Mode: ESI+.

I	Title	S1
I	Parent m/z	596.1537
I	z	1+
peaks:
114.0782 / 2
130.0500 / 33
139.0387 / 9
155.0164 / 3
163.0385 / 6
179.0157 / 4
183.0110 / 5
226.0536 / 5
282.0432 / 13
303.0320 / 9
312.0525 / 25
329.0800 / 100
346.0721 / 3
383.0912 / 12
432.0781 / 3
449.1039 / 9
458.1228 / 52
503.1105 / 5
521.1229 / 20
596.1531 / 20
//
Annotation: Likely formula C25H29N3O12S ([M+H]+, ion C25H30N3O12S+). Class: Carboxylic acids and derivatives. Estimated probability 0.96. Elutes at 3.5 min.
Annotated peaks: 130.0500 = C5H8NO3+; 139.0387 = C7H7O3+; 163.0385 = C9H7O3+; 183.0110 = C8H7O3S+; 226.0536 = C10H12NO3S+; 312.0525 = C16H10NO6+; 329.0800 = C13H17N2O6S+; 449.1039 = C20H21N2O8S+; 521.1229 = C23H25N2O10S+; 596.1531 = C25H30N3O12S+ precursor
Ranked candidates for C25H29N3O12S [M+H]+: 8% NC(CCC(=O)NC(CSc1cc(C2Oc3cc(O)cc(O)c3CC2O)cc(O)c1O)C(=O)NCC(=O)O)C(=O)O (in silico); 7% NC(CCC(=O)NC(CSc1c(C2Oc3cc(O)cc(O)c3CC2O)ccc(O)c1O)C(=O)NCC(=O)O)C(=O)O (in silico); 85% not listed

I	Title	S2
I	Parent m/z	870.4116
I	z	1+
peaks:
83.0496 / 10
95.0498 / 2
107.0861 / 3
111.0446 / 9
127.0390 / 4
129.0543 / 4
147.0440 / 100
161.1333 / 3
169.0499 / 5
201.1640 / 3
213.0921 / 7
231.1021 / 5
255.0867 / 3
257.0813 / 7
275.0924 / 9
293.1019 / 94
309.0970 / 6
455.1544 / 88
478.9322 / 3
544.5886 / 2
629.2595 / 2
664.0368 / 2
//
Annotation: Likely formula C42H60O18 ([M+NH4]+, ion C42H64NO18+). Estimated probability 0.96. Elutes at 5.1 min.
Annotated peaks: 83.0496 = C5H7O+; 111.0446 = C6H7O2+; 147.0440 = C9H7O2+; 169.0499 = C8H9O4+; 213.0921 = C14H13O2+; 231.1021 = C14H15O3+; 257.0813 = C15H13O4+; 275.0924 = C15H15O5+; 293.1019 = C15H17O6+; 309.0970 = C15H17O7+; 455.1544 = C21H27O11+

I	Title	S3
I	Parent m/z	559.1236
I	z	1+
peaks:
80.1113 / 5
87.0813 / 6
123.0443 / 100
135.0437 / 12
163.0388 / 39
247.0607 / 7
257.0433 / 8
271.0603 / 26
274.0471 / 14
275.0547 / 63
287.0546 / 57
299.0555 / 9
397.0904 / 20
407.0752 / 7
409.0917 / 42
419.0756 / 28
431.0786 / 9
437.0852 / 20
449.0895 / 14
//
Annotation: Ion formula C30H23O11+; adduct and structure open. Estimated probability 0.96. Elutes at 4.2 min.
Annotated peaks: 123.0443 = C7H7O2+; 135.0437 = C8H7O2+; 163.0388 = C9H7O3+; 247.0607 = C13H11O5+; 271.0603 = C15H11O5+; 274.0471 = C14H10O6+•; 275.0547 = C14H11O6+; 287.0546 = C15H11O6+; 299.0555 = C16H11O6+; 407.0752 = C22H15O8+; 409.0917 = C22H17O8+; 419.0756 = C23H15O8+; 431.0786 = C24H15O8+; 449.0895 = C24H17O9+
Ranked candidates for C30H22O11 [M+H]+: 8% OC1=Cc2c(O)cc3c(c2OC1c1ccc(O)c(O)c1)C1(CO3)c2c(O)cc(O)cc2OC1c1ccc(O)c(O)c1; 4% O=C1Cc2c(O)cc3c(c2OC1c1ccc(O)c(O)c1)C1c2c(O)cc(O)cc2OC(c2ccc(O)cc2)(O3)C1O (in silico); 88% not listed

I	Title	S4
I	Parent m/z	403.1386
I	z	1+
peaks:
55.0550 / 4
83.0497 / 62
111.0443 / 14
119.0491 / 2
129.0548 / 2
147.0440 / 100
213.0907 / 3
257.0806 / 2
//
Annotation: Likely formula C21H22O8 ([M+H]+, ion C21H23O8+). Estimated probability 0.74. Elutes at 5.1 min.
Annotated peaks: 83.0497 = C5H7O+; 111.0443 = C6H7O2+; 147.0440 = C9H7O2+

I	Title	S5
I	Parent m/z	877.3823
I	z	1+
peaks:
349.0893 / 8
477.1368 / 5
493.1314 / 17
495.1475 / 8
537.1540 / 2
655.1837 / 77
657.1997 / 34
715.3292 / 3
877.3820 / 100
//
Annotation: Likely formula C42H62O18 ([M+Na]+, ion C42H62NaO18+). Estimated probability 0.96. Elutes at 5.6 min.
Annotated peaks: 349.0893 = C15H18NaO8+; 493.1314 = C21H26NaO12+; 495.1475 = C21H28NaO12+; 655.1837 = C27H36NaO17+; 657.1997 = C27H38NaO17+; 715.3292 = C36H52NaO13+; 877.3820 = C42H62NaO18+ precursor

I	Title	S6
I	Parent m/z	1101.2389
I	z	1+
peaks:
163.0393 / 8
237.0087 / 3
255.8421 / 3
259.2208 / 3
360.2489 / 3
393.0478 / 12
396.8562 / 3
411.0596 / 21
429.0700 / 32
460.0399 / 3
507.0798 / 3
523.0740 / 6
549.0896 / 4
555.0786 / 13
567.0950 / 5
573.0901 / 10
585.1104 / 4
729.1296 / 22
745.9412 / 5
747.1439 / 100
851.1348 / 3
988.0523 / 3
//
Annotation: No annotation. Elutes at 3.3 min.

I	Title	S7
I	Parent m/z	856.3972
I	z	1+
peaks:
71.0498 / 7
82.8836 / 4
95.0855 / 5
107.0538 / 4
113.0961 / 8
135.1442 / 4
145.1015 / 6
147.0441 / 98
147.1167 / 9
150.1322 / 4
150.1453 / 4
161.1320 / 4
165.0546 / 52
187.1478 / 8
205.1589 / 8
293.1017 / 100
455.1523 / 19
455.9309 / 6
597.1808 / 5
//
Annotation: Likely formula C41H58O18 ([M+NH4]+, ion C41H62NO18+). Estimated probability 0.95. Elutes at 5.5 min.
Annotated peaks: 71.0498 = C4H7O+; 95.0855 = C7H11+; 113.0961 = C7H13O+; 145.1015 = C11H13+; 147.0441 = C9H7O2+; 147.1167 = C11H15+; 161.1320 = C12H17+; 165.0546 = C9H9O3+; 187.1478 = C14H19+; 205.1589 = C14H21O+; 293.1017 = C15H17O6+; 597.1808 = C27H33O15+

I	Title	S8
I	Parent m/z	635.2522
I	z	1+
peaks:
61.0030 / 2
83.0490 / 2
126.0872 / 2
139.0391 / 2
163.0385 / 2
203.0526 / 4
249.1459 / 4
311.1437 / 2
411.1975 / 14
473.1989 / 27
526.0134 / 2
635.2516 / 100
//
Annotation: Likely formula C26H44O16 ([M+Na]+, ion C26H44NaO16+). Estimated probability 0.94. Elutes at 4.0 min.
Annotated peaks: 83.0490 = C5H7O+; 139.0391 = C7H7O3+; 163.0385 = C9H7O3+; 203.0526 = C6H12NaO6+; 249.1459 = C13H22NaO3+; 311.1437 = C23H19O+; 473.1989 = C20H34NaO11+; 635.2516 = C26H44NaO16+ precursor
Ranked candidates for C26H44O16 [M+Na]+: 19% CC(CC=CCC(C)C(CC(=O)O)OC1OC(CO)C(O)C(O)C1O)C(CC(=O)O)OC1OC(CO)C(O)C(O)C1O; 81% not listed

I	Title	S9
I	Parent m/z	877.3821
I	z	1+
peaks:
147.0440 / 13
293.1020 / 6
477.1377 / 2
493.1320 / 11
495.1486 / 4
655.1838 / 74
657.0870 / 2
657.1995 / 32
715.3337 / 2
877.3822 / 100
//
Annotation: Likely formula C42H62O18 ([M+Na]+, ion C42H62NaO18+). Estimated probability 0.95. Elutes at 5.0 min.
Annotated peaks: 147.0440 = C9H7O2+; 293.1020 = C15H17O6+; 493.1320 = C21H26NaO12+; 655.1838 = C27H36NaO17+; 657.1995 = C27H38NaO17+; 877.3822 = C42H62NaO18+ precursor

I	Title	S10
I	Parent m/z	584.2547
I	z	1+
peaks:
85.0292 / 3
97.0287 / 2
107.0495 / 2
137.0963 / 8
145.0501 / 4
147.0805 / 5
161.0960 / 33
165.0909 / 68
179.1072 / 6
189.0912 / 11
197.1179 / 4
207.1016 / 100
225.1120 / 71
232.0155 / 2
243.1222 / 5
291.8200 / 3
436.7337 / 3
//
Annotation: Likely formula C24H38O15 ([M+NH4]+, ion C24H42NO15+). Estimated probability 0.99. Elutes at 3.8 min.
Annotated peaks: 137.0963 = C9H13O+; 147.0805 = C10H11O+; 161.0960 = C11H13O+; 165.0909 = C10H13O2+; 179.1072 = C11H15O2+; 189.0912 = C12H13O2+; 207.1016 = C12H15O3+; 225.1120 = C12H17O4+; 243.1222 = C12H19O5+

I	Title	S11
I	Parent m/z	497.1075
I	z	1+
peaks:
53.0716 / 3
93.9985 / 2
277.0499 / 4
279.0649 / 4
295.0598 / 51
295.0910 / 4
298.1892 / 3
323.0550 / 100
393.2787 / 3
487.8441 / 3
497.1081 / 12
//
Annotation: Ion formula C25H21O11+; adduct and structure open. Estimated probability 0.97. Elutes at 3.7 min.
Annotated peaks: 277.0499 = C17H9O4+; 279.0649 = C17H11O4+; 295.0598 = C17H11O5+; 323.0550 = C18H11O6+; 497.1081 = C25H21O11+ precursor

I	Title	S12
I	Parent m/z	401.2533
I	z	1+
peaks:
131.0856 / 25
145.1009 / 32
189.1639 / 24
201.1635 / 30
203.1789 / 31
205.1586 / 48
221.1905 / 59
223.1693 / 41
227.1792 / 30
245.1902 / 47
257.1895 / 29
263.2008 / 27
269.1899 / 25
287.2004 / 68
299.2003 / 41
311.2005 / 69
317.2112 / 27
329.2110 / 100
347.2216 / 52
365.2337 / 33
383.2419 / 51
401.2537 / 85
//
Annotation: Likely formula C21H36O7 ([M+H]+, ion C21H37O7+). Estimated probability 0.85. Elutes at 4.3 min.
Annotated peaks: 131.0856 = C10H11+; 145.1009 = C11H13+; 189.1639 = C14H21+; 201.1635 = C15H21+; 203.1789 = C15H23+; 205.1586 = C14H21O+; 221.1905 = C15H25O+; 223.1693 = C14H23O2+; 257.1895 = C18H25O+; 263.2008 = C17H27O2+; 269.1899 = C19H25O+; 287.2004 = C19H27O2+; 299.2003 = C20H27O2+; 311.2005 = C21H27O2+; 317.2112 = C20H29O3+; 329.2110 = C21H29O3+; 347.2216 = C21H31O4+; 365.2337 = C21H33O5+; 383.2419 = C21H35O6+; 401.2537 = C21H37O7+ precursor

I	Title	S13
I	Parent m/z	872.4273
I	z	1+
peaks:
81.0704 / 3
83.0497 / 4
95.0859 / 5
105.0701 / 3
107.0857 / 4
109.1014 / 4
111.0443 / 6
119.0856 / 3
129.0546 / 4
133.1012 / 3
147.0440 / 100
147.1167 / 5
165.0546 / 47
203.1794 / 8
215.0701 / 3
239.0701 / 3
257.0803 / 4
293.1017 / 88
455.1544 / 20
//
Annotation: Likely formula C42H62O18 ([M+NH4]+, ion C42H66NO18+). Estimated probability 0.90. Elutes at 5.6 min.
Annotated peaks: 83.0497 = C5H7O+; 95.0859 = C7H11+; 109.1014 = C8H13+; 111.0443 = C6H7O2+; 147.0440 = C9H7O2+; 147.1167 = C11H15+; 165.0546 = C9H9O3+; 203.1794 = C15H23+; 293.1017 = C15H17O6+; 455.1544 = C21H27O11+

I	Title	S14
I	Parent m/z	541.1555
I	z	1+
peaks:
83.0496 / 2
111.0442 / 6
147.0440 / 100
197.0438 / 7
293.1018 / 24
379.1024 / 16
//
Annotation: Best ion formula, uncertain: C24H29O14+. Estimated probability 0.87. Elutes at 5.2 min.
Annotated peaks: 111.0442 = C6H7O2+; 147.0440 = C9H7O2+; 293.1018 = C15H17O6+; 379.1024 = C18H19O9+

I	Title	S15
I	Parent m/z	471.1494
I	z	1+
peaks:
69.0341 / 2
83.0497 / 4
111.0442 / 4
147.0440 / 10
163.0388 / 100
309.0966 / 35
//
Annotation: Best ion formula, uncertain: C21H27O12+. Estimated probability 0.51. Elutes at 5.0 min.
Annotated peaks: 111.0442 = C6H7O2+; 147.0440 = C9H7O2+; 163.0388 = C9H7O3+; 309.0966 = C15H17O7+

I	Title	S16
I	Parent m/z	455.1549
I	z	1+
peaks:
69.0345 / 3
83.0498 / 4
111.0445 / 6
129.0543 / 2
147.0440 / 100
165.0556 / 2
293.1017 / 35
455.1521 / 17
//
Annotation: Best ion formula, uncertain: C21H27O11+. Estimated probability 0.86. Elutes at 2.0 min.
Annotated peaks: 111.0445 = C6H7O2+; 147.0440 = C9H7O2+; 293.1017 = C15H17O6+; 455.1521 = C21H27O11+ precursor

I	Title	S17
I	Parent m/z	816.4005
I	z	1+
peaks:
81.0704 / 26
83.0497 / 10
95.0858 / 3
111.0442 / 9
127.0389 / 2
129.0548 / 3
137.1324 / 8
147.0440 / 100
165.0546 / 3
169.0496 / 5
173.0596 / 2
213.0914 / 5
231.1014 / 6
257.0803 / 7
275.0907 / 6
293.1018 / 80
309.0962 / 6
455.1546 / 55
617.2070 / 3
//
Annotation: Likely formula C39H58O17 ([M+NH4]+, ion C39H62NO17+). Estimated probability 0.97. Elutes at 5.1 min.
Annotated peaks: 81.0704 = C6H9+; 83.0497 = C5H7O+; 111.0442 = C6H7O2+; 137.1324 = C10H17+; 147.0440 = C9H7O2+; 169.0496 = C8H9O4+; 213.0914 = C14H13O2+; 231.1014 = C14H15O3+; 257.0803 = C15H13O4+; 275.0907 = C15H15O5+; 293.1018 = C15H17O6+; 309.0962 = C15H17O7+; 455.1546 = C21H27O11+

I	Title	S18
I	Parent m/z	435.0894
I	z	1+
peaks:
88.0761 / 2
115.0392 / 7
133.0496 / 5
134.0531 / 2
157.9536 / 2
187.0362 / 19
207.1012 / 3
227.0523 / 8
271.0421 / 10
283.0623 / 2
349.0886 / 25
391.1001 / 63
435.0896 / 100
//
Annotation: Likely formula C18H20O11 ([M+Na]+, ion C18H20NaO11+). Estimated probability 0.97. Elutes at 4.2 min.
Annotated peaks: 115.0392 = C5H7O3+; 133.0496 = C5H9O4+; 187.0362 = C9H8NaO3+; 207.1012 = C12H15O3+; 227.0523 = C8H12NaO6+; 271.0421 = C9H12NaO8+; 349.0886 = C15H18NaO8+; 391.1001 = C17H20NaO9+; 435.0896 = C18H20NaO11+ precursor
Ranked candidates for C18H20O11 [M+Na]+: 5% O=C(O)C=Cc1ccc(OC2OC(COC(=O)CC(=O)O)C(O)C(O)C2O)cc1 (in silico); 5% O=C(O)CC(=O)OCC1OC(OC(=O)C=Cc2ccc(O)cc2)C(O)C(O)C1O (in silico); 90% not listed

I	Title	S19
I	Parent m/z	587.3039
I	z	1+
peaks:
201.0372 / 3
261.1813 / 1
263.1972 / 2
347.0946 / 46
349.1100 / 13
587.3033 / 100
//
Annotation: Likely formula C27H48O12 ([M+Na]+, ion C27H48NaO12+). Estimated probability 0.99. Elutes at 4.7 min.
Annotated peaks: 201.0372 = C6H10NaO6+; 347.0946 = C12H20NaO10+; 349.1100 = C12H22NaO10+; 587.3033 = C27H48NaO12+ precursor

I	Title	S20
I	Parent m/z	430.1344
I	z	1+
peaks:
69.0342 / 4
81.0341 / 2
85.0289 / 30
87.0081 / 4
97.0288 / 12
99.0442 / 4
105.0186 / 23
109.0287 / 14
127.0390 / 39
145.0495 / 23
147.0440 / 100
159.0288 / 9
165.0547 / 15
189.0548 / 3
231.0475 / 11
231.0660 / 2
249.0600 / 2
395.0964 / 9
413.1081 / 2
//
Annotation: Likely formula C18H20O11 ([M+NH4]+, ion C18H24NO11+). Class: Organooxygen compounds. Estimated probability 0.99. Elutes at 4.3 min.
Annotated peaks: 85.0289 = C4H5O2+; 97.0288 = C5H5O2+; 99.0442 = C5H7O2+; 105.0186 = C3H5O4+; 109.0287 = C6H5O2+; 127.0390 = C6H7O3+; 145.0495 = C6H9O4+; 147.0440 = C9H7O2+; 159.0288 = C6H7O5+; 165.0547 = C9H9O3+; 395.0964 = C18H19O10+
Ranked candidates for C18H20O11 [M+NH4]+: 19% O=C(O)C=Cc1ccc(OC2OC(COC(=O)CC(=O)O)C(O)C(O)C2O)cc1 (in silico); 81% not listed

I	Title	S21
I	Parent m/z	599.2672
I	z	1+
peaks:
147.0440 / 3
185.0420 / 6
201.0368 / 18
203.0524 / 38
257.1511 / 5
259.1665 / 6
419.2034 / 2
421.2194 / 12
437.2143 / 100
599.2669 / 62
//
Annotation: Likely formula C27H44O13 ([M+Na]+, ion C27H44NaO13+). Class: Prenol lipids. Estimated probability 0.99. Elutes at 5.1 min.
Annotated peaks: 185.0420 = C6H10NaO5+; 201.0368 = C6H10NaO6+; 203.0524 = C6H12NaO6+; 257.1511 = C15H22NaO2+; 259.1665 = C15H24NaO2+; 421.2194 = C21H34NaO7+; 437.2143 = C21H34NaO8+; 599.2669 = C27H44NaO13+ precursor

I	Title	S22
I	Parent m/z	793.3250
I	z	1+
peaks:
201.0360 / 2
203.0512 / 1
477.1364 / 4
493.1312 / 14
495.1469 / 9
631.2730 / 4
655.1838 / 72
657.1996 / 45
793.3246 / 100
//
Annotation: Likely formula C37H54O17 ([M+Na]+, ion C37H54NaO17+). Estimated probability 0.94. Elutes at 5.0 min.
Annotated peaks: 477.1364 = C21H26NaO11+; 493.1312 = C21H26NaO12+; 495.1469 = C21H28NaO12+; 631.2730 = C31H44NaO12+; 655.1838 = C27H36NaO17+; 657.1996 = C27H38NaO17+; 793.3246 = C37H54NaO17+ precursor

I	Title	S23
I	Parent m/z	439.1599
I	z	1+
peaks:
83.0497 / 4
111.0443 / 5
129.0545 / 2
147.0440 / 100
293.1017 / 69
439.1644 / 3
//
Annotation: Best ion formula, uncertain: C21H27O10+. Estimated probability 0.73. Elutes at 5.3 min.
Annotated peaks: 111.0443 = C6H7O2+; 147.0440 = C9H7O2+; 293.1017 = C15H17O6+; 439.1644 = C21H27O10+ precursor

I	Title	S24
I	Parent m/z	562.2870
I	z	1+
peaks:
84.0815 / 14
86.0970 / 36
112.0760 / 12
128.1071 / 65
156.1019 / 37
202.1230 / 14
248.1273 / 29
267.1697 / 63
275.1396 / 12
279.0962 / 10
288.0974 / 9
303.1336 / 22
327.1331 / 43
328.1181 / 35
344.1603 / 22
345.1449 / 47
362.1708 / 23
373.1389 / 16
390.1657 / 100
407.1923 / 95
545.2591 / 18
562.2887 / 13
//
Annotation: Likely formula C27H39N5O8 ([M+H]+, ion C27H40N5O8+). Class: Carboxylic acids and derivatives. Estimated probability 0.98. Elutes at 5.6 min.
Annotated peaks: 84.0815 = C5H10N+; 86.0970 = C5H12N+; 112.0760 = C6H10NO+; 128.1071 = C7H14NO+; 156.1019 = C8H14NO2+; 202.1230 = C13H16NO+; 275.1396 = C15H19N2O3+; 288.0974 = C14H14N3O4+; 303.1336 = C16H19N2O4+; 328.1181 = C18H18NO5+; 344.1603 = C18H22N3O4+; 345.1449 = C18H21N2O5+; 362.1708 = C18H24N3O5+; 390.1657 = C19H24N3O6+; 407.1923 = C19H27N4O6+; 545.2591 = C27H37N4O8+; 562.2887 = C27H40N5O8+ precursor

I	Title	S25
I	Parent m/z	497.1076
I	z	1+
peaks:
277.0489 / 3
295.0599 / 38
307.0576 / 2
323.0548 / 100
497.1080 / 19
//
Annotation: Ion formula C25H21O11+; adduct and structure open. Estimated probability 0.97. Elutes at 3.3 min.
Annotated peaks: 295.0599 = C17H11O5+; 323.0548 = C18H11O6+; 497.1080 = C25H21O11+ precursor

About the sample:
Organism or sample type: Rhaphiolepis umbellata
Mass spectrometer: Orbitrap Fusion
Study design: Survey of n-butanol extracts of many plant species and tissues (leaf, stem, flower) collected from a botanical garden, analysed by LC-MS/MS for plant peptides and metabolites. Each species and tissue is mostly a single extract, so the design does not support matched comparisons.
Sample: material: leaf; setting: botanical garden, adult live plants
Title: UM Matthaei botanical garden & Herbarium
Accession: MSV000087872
